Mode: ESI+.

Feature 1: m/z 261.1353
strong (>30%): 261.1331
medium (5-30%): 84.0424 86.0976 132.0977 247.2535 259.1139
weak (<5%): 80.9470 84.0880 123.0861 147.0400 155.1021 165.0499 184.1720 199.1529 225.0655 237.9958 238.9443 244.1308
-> Not annotated. tR 1.5 min.

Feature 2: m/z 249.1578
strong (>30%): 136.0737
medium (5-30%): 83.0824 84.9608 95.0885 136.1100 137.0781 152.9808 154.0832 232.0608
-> The ion is C12H22N2NaO2+. This ion alone may not settle the call. tR 1.5 min.
Annotated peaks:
  136.0737: C6H11NNaO+
  136.1100: C7H15NNa+
  154.0832: C6H13NNaO2+ loss of C6H9N

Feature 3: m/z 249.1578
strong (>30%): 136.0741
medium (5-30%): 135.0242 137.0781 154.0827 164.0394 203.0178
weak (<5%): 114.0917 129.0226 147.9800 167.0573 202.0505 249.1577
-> The ion is C12H22N2NaO2+. This ion alone may not settle the call. tR 1.6 min.
Annotated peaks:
  114.0917: C6H12NO+
  136.0741: C6H11NNaO+
  249.1577: precursor

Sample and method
Organism or sample type: Homo sapiens
Acquired on: maXis
Material: feces (swab extract)
Extract: 90% ethanol
Method: RP C18 LC-MS/MS positive, maXis qTOF
Study: AMG 500 antibiotics 09222016
Keywords: Fecal, American Gut, antibiotic
MassIVE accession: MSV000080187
